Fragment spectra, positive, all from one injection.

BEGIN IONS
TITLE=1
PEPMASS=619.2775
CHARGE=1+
575.288 5 C32H39N4O6+ loss of CO2
435.212 7 C22H31N2O7+
434.208 13 C25H28N3O4+
313.118 7 C17H17N2O4+
305.150 4 C16H21N2O4+
290.157 8
289.154 56 C16H21N2O3+
288.142 17
287.139 89 C16H19N2O3+
271.143 5 C16H19N2O2+
229.134 11 C14H17N2O+
174.055 6 C10H8NO2+
149.079 8
148.076 100 C9H10NO+
148.004 13
141.074 6
140.071 99 C7H10NO2+
122.060 26 C7H8NO+
89.060 5
86.097 5 C5H12N+
72.081 4 C4H10N+
70.066 6 C4H8N+
END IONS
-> C33H39N4O8+; most likely C33H38N4O8 as [M+H]+. No structure assigned. Class: Tetrapyrroles and derivatives. Retention time: 2.9 min.
Structure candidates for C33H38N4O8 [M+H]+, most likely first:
C=CC1=C(C)C(Cc2[nH]c(C3c4[nH]c(CC5NC(=O)C(C)=C5CCO)c(C)c4C(=O)C3C(=O)O)c(CCC(=O)O)c2C)NC1=O (in silico) 0.19
not listed 0.81

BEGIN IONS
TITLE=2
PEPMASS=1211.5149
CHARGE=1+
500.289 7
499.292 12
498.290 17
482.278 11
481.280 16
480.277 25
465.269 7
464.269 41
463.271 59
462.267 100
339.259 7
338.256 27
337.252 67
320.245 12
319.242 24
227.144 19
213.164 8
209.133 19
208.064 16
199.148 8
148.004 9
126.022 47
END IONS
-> No annotation. Retention time: 3.0 min.

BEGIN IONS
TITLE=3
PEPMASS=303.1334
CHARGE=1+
303.134 18 C16H19N2O4+ (precursor)
286.127 13
285.123 65 C16H17N2O3+ loss of H2O
259.144 4
258.133 18
257.128 100 C15H17N2O2+ loss of CH2O2
243.113 16 C14H15N2O2+ loss of C2H4O2
229.134 17 C14H17N2O+ loss of C2H2O3
229.099 3
214.124 3
212.107 4 C14H14NO+ loss of C2H5NO3
181.105 3
180.102 28 C10H14NO2+
124.076 8 C7H10NO+
END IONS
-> Ion formula C16H19N2O4+; adduct and structure open. Retention time: 3.0 min.

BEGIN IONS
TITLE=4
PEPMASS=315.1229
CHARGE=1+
315.122 6 C18H19O5+ (precursor)
298.115 5
297.111 20 C18H17O4+ loss of H2O
296.099 10
280.104 3
279.101 16 C18H15O3+ loss of 2 H2O
278.089 8
261.091 4
250.094 3
165.055 9 C9H9O3+
161.060 5 C10H9O2+
150.063 5
149.060 50 C9H9O2+
145.065 9 C10H9O+
134.068 10
133.065 100 C9H9O+
123.044 21 C7H7O2+
121.065 5 C8H9O+
108.052 5
107.049 36 C7H7O+
105.070 5 C8H9+
END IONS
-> Ion formula C18H19O5+; adduct and structure open. Class: Furanoid lignans. Retention time: 3.0 min.

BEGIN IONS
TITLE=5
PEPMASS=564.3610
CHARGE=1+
221.138 3
177.112 19 C8H17O4+
149.060 4
133.086 67
131.070 3
130.086 3
129.103 4
120.081 6
116.071 6
110.071 4
90.063 5
89.060 100 C4H9O2+
87.044 12 C4H7O2+
86.097 13
84.081 8
84.045 4
72.081 7
70.065 14
END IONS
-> Ion formula C24H54NO13+; adduct and structure open. Class: Organooxygen compounds. Retention time: 2.4 min.

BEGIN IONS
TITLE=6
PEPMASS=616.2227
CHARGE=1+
537.269 17
536.265 59 C26H43NNaO7S+ loss of SO3
519.258 5
518.254 16 C26H41NNaO6S+ loss of H2O4S
501.244 3
500.242 7
482.232 4
480.272 3
464.263 4
412.255 17
411.251 49 C24H36NaO4+
394.243 12
393.240 43
375.230 6
148.004 100
126.022 6 C2H8NO3S+
120.081 5 C8H10N+
116.070 3
86.097 8 C5H12N+
84.081 5 C5H10N+
72.081 4 C4H10N+
70.065 8 C4H8N+
END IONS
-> C26H43NNaO10S2+; most likely C26H43NO10S2 as [M+Na]+. No structure assigned. Class: Steroids and steroid derivatives. Retention time: 3.0 min.
Structure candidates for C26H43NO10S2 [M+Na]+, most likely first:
CC(CCC(=O)NCCS(=O)(=O)O)C1CCC2C3C(=O)CC4CC(OS(=O)(=O)O)CCC4(C)C3CC(O)C12C (in silico) 0.07
CC(CCC(=O)NCCS(=O)(=O)O)C1CCC2C3C(OS(=O)(=O)O)CC4CC(=O)CCC4(C)C3CC(O)C12C (in silico) 0.04
not listed 0.89

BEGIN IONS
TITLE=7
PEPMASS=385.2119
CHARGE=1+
385.213 30 C22H29N2O4+ (precursor)
238.163 12
237.160 71 C13H21N2O2+
221.137 12
220.133 100 C13H18NO2+
219.175 4 C15H23O+
219.149 4 C13H19N2O+
149.060 24 C9H9O2+
121.065 13 C8H9O+
81.070 3
72.081 48 C4H10N+
END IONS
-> Ion formula C22H29N2O4+; adduct and structure open. Retention time: 3.0 min.

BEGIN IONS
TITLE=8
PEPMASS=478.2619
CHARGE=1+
478.260 39 C26H40NO5S+ (precursor)
354.252 13
353.248 50 C24H33O2+
335.236 34 C24H31O+
243.174 27 C17H23O+
229.158 23 C16H21O+
225.164 19 C17H21+
211.148 14 C16H19+
208.064 21 C7H14NO4S+
157.101 12 C12H13+
145.101 13
133.101 19
126.022 100 C2H8NO3S+
123.080 13 C8H11O+
121.101 13
119.086 20 C9H11+
107.086 20 C8H11+
95.085 13 C7H11+
86.097 25 C5H12N+
84.081 19 C5H10N+
72.081 17 C4H10N+
70.065 16 C4H8N+
END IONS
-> Ion formula C26H40NO5S+; adduct and structure open. Class: Steroids and steroid derivatives. May be an in-source fragment. Retention time: 2.9 min.

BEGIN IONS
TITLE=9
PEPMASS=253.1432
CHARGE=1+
253.143 23 C14H21O4+ (precursor)
235.133 48 C14H19O3+ loss of H2O
218.126 15
217.123 100 C14H17O2+ loss of 2 H2O
207.138 15 C13H19O2+ loss of CH2O2
199.112 46 C14H15O+ loss of 3 H2O
193.122 18 C12H17O2+ loss of C2H4O2
189.127 30 C13H17O+ loss of CH2O2 + H2O
175.112 20 C12H15O+ loss of C2H6O3
171.117 19 C13H15+ loss of CH6O4
161.133 16 C12H17+ loss of C2H4O4
157.101 17 C12H13+ loss of C2H8O4
147.117 32
139.075 15 C8H11O2+
121.065 100 C8H9O+
109.065 32 C7H9O+
107.086 17 C8H11+
105.070 16 C8H9+
97.065 14 C6H9O+
95.086 17 C7H11+
93.070 26 C7H9+
81.070 29 C6H9+
END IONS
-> Ion formula C14H21O4+; adduct and structure open. Retention time: 2.7 min.

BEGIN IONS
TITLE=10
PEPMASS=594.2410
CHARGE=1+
496.273 16 C26H42NO6S+ loss of H2O4S
479.266 28
478.262 85
460.251 11 C22H38NO9+
354.251 19
353.248 71 C24H33O2+
336.240 10
335.237 43 C24H31O+
317.226 9 C24H29+
307.241 10 C23H31+
243.174 21 C17H23O+
229.158 16 C16H21O+
227.143 7 C16H19O+
225.164 14 C17H21+
211.148 13 C16H19+
208.064 22 C7H14NO4S+
199.148 8 C15H19+
147.117 8
133.101 13
126.022 100 C2H8NO3S+
123.080 9 C8H11O+
119.086 10 C9H11+
END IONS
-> C26H44NO10S2+; most likely C26H43NO10S2 as [M+H]+. No structure assigned. Class: Steroids and steroid derivatives. Retention time: 2.9 min.
Structure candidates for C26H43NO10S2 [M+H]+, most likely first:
CC(CCC(=O)NCCS(=O)(=O)O)C1CCC2C3C(OS(=O)(=O)O)CC4CC(=O)CCC4(C)C3CC(O)C12C (in silico) 0.08
CC(CCC(=O)NCCS(=O)(=O)O)C1CCC2C3C(O)C=C4CC(OS(=O)(=O)O)CCC4(C)C3CC(O)C12C 0.07
CC(CCC(=O)NCCS(=O)(=O)O)C1CCC2C3C(O)CC4CC(=O)CCC4(C)C3CC(OS(=O)(=O)O)C12C (in silico) 0.06
not listed 0.79

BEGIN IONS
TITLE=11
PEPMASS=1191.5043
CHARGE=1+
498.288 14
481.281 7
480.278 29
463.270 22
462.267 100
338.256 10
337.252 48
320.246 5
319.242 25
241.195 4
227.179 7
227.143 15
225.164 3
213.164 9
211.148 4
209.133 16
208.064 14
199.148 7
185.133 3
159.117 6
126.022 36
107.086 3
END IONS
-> No confident match or formula. Retention time: 3.0 min.

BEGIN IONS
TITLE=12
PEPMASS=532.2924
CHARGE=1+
496.273 15 C26H42NO6S+ loss of 2 H2O
479.264 13
478.262 35 C26H40NO5S+ loss of 3 H2O
460.251 22 C26H38NO4S+ loss of H8O4
354.251 7
353.248 28 C24H33O2+
336.240 18
335.237 58 C24H31O+
317.226 10 C24H29+
253.158 9 C18H21O+
225.164 7 C17H21+
211.148 15 C16H19+
208.064 45 C7H14NO4S+
196.027 10 C5H10NO5S+
159.117 7 C12H15+
156.077 12
126.022 100 C2H8NO3S+
110.071 12
95.086 10 C7H11+
86.097 9 C5H12N+
84.081 8 C5H10N+
70.065 9 C4H8N+
END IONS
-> Ion formula C26H46NO8S+; adduct and structure open. Class: Steroids and steroid derivatives. Retention time: 2.8 min.

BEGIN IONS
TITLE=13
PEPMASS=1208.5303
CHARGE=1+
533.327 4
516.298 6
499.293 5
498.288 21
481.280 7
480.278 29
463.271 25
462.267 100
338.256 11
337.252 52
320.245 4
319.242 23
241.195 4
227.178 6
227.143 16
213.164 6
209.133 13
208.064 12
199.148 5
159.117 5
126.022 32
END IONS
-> Unknown. Retention time: 3.0 min.

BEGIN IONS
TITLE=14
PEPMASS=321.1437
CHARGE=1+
303.134 21 C16H19N2O4+ loss of H2O
286.127 21
285.123 100 C16H17N2O3+ loss of 2 H2O
275.139 14 C15H19N2O3+ loss of CH2O2
258.112 28 C15H16NO3+ loss of CH5NO2
257.128 21 C15H17N2O2+ loss of CH2O2 + H2O
243.113 23 C14H15N2O2+ loss of C2H6O3
196.097 40 C10H14NO3+
191.107 11 C12H15O2+
173.096 20 C12H13O+
162.055 19 C9H8NO2+
147.080 13 C10H11O+
146.060 31 C9H8NO+
135.117 9 C10H15+
134.068 10
133.065 70 C9H9O+
121.101 11
108.081 11 C7H10N+
95.086 12 C7H11+
86.097 19 C5H12N+
84.081 9 C5H10N+
81.070 13 C6H9+
END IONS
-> Best ion formula, uncertain: C16H21N2O5+. Retention time: 2.7 min.

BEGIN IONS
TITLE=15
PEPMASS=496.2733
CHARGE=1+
478.261 34 C26H40NO5S+ loss of H2O
354.251 15
353.248 49 C24H33O2+
335.237 28 C24H31O+
327.134 16
271.143 9
243.174 22 C17H23O+
229.159 20 C16H21O+
225.164 12 C17H21+
211.148 14 C16H19+
208.064 21 C7H14NO4S+
175.112 10 C12H15O+
148.076 9 C9H10NO+
133.101 16
126.022 100 C2H8NO3S+
123.081 11 C8H11O+
119.086 12 C9H11+
107.086 12 C8H11+
95.086 10 C7H11+
86.096 9 C5H12N+
84.081 9 C5H10N+
70.065 12 C4H8N+
END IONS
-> Ion formula C26H42NO6S+; adduct and structure open. Retention time: 2.9 min.

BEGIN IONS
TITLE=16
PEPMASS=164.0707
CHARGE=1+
164.071 37 C9H10NO2+ (precursor)
148.087 3
147.117 7
141.978 5
139.982 21
137.079 9
136.076 100 C8H10NO+ loss of CO
121.101 5
119.086 4
116.966 10
107.085 5
105.070 4
95.049 3
93.070 5 C7H9+ loss of C2HNO2
91.054 4
81.070 4
80.945 5
END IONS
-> Ion formula C9H10NO2+; adduct and structure open. Retention time: 2.6 min.
Structure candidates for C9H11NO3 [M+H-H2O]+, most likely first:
Tyrosine, NC(Cc1ccc(O)cc1)C(=O)O 0.15
not listed 0.85

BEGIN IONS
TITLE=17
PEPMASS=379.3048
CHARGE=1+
325.273 14 C20H37O3+ loss of 3 H2O
307.263 40 C20H35O2+ loss of H8O4
289.252 23 C20H33O+ loss of H10O5
153.127 22 C10H17O+
149.133 60 C11H17+
147.117 20
137.133 45 C10H17+
135.117 30 C10H15+
127.112 17 C8H15O+
123.117 98 C9H15+
121.101 31
111.080 100 C7H11O+
109.101 51 C8H13+
107.086 41 C8H11+
99.080 24 C6H11O+
95.086 80 C7H11+
93.070 28 C7H9+
85.065 52 C5H9O+
83.086 13 C6H11+
81.070 83 C6H9+
71.049 17 C4H7O+
69.070 22 C5H9+
END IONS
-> C20H43O6+; most likely C20H42O6 as [M+H]+. No structure assigned. Retention time: 2.8 min.

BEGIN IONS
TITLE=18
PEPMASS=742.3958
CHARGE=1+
688.931 5
611.312 5
441.198 7
385.222 16
296.197 9 C15H26N3O3+
245.077 15
217.082 5
197.129 55 C10H17N2O2+
171.113 7 C8H15N2O2+
169.134 57 C9H17N2O+
166.086 6 C9H12NO2+
136.076 6 C8H10NO+
129.102 15 C6H13N2O+
120.081 8 C8H10N+
116.070 17 C5H10NO2+
110.071 4 C5H8N3+
86.097 38 C5H12N+
84.081 29 C5H10N+
84.044 7 C4H6NO+
72.081 36 C4H10N+
70.065 100 C4H8N+
57.034 4 C3H5O+
END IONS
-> C33H56N7O12+; most likely C33H55N7O12 as [M+H]+. No structure assigned. Retention time: 2.6 min.

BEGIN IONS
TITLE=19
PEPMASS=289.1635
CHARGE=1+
253.143 42 C14H21O4+ loss of 2 H2O
235.133 73 C14H19O3+ loss of 3 H2O
218.126 18
217.122 100 C14H17O2+ loss of H8O4
211.133 34 C12H19O3+ loss of C2H6O3
207.138 17 C13H19O2+ loss of CH6O4
199.112 31 C14H15O+ loss of H10O5
193.122 39 C12H17O2+ loss of C2H8O4
189.127 25 C13H17O+
175.112 28 C12H15O+
169.122 19 C10H17O2+
165.127 16 C11H17O+
159.065 15 C7H11O4+
157.086 14 C8H13O3+
147.117 34
139.075 25 C8H11O2+
121.065 71 C8H9O+
109.065 22 C7H9O+
97.065 18 C6H9O+
95.086 28 C7H11+
93.070 22 C7H9+
81.070 19 C6H9+
END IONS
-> C14H25O6+; most likely C14H24O6 as [M+H]+. No structure assigned. Retention time: 2.7 min.
Structure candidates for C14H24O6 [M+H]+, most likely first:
3,10-dihydroxy-4,9-dimethyldodec-6-enedioic acid, CC(CC=CCC(C)C(O)CC(=O)O)C(O)CC(=O)O 0.30
not listed 0.70

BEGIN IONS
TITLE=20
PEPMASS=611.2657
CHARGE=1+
515.288 7
514.284 20 C26H44NO7S+ loss of H3NO3S
497.276 9
496.273 31 C23H46NO6S2+
479.265 33
478.262 100
460.251 7 C22H38NO9+
354.251 13
353.248 46
344.171 6
336.240 8
335.237 32
317.226 8
307.241 9
243.174 14 C17H23O+
243.138 5 C16H19O2+
229.159 13 C16H21O+
225.164 8 C17H21+
211.148 7 C16H19+
208.064 15 C7H14NO4S+
133.101 6
126.022 53 C2H8NO3S+
END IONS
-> C26H47N2O10S2+; most likely C26H43NO10S2 as [M+NH4]+. No structure assigned. Retention time: 2.8 min.
Structure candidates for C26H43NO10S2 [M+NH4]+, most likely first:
Taurocholenate sulfate, CC(C=CC(=O)NCCS(=O)(=O)O)C1CCC2C3C(O)CC4CC(OS(=O)(=O)O)CCC4(C)C3CC(O)C12C 0.10
CC(CCC(=O)NCCS(=O)(=O)O)C1CCC2C3C(OS(=O)(=O)O)CC4CC(=O)CCC4(C)C3CC(O)C12C (in silico) 0.07
CC(CCC(=O)NCCS(=O)(=O)O)C1CCC2C3C(O)CC4CC(=O)CCC4(C)C3CC(OS(=O)(=O)O)C12C (in silico) 0.04
not listed 0.79

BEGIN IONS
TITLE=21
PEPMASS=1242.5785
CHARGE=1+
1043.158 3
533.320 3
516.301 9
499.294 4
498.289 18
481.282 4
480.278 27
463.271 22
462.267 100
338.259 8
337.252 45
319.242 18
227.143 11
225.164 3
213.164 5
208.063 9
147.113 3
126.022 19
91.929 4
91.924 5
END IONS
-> No annotation. Retention time: 3.1 min.

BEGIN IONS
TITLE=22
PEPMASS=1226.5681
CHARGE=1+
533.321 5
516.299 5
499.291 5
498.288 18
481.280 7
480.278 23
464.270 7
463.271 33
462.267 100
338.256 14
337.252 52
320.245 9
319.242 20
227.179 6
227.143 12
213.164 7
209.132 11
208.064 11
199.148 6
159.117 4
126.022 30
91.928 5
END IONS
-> Unassigned. Retention time: 3.0 min.

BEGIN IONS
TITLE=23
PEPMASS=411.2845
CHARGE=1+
411.282 36 C22H39N2O5+ (precursor)
394.277 12
393.274 53 C22H37N2O4+ loss of H2O
393.225 15
376.270 12
375.264 31 C22H35N2O3+ loss of 2 H2O
357.253 12 C22H33N2O2+ loss of 3 H2O
124.076 11 C7H10NO+
120.081 29 C8H10N+
110.071 23
107.085 12 C8H11+
95.086 12 C7H11+
88.076 12 C4H10NO+
87.092 40 C4H11N2+
86.097 21 C5H12N+
84.081 18 C5H10N+
81.070 13 C6H9+
79.055 11 C6H7+
74.097 18 C4H12N+
72.081 48 C4H10N+
70.065 100 C4H8N+
67.055 12 C5H7+
END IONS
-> C22H39N2O5+; most likely C22H38N2O5 as [M+H]+. No structure assigned. Retention time: 2.8 min.

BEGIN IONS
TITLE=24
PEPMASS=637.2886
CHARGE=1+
468.214 20
452.218 12 C25H30N3O5+
353.113 13 C19H17N2O5+
328.136 11
327.134 54 C18H19N2O4+
305.150 11 C16H21N2O4+
299.139 12 C17H19N2O3+
289.154 34 C16H21N2O3+
288.142 15
287.138 100 C16H19N2O3+
166.086 15 C9H12NO2+
148.076 87 C9H10NO+
142.086 10 C7H12NO2+
140.071 84 C7H10NO2+
136.076 9 C8H10NO+
122.060 18 C7H8NO+
116.071 10 C5H10NO2+
86.097 31 C5H12N+
84.081 22 C5H10N+
84.045 10 C4H6NO+
72.081 27 C4H10N+
70.065 28 C4H8N+
END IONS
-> C33H41N4O9+; most likely C33H40N4O9 as [M+H]+. No structure assigned. Class: Tetrapyrroles and derivatives. Retention time: 2.7 min.

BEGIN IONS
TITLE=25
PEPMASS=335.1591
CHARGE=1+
304.137 12
303.133 57 C16H19N2O4+ loss of CH4O
286.126 11
285.123 53 C16H17N2O3+ loss of CH6O2
259.144 5 C15H19N2O2+ loss of C2H4O3
258.132 19
257.128 100 C15H17N2O2+ loss of C2H6O3
243.113 8 C14H15N2O2+ loss of C3H8O3
229.134 10 C14H17N2O+
210.112 6 C11H16NO3+
END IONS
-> C17H23N2O5+; most likely C17H22N2O5 as [M+H]+. No structure assigned. Retention time: 3.0 min.

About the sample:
Species: Mus musculus
MS platform: Q Exactive
Preparation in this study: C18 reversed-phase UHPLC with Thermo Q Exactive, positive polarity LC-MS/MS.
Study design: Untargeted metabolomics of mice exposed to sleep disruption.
Strain: C57BL/6N
Method: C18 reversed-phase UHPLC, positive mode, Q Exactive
Treatment: sleep disruption (group not specified)
Dataset: ONR MouseStudy
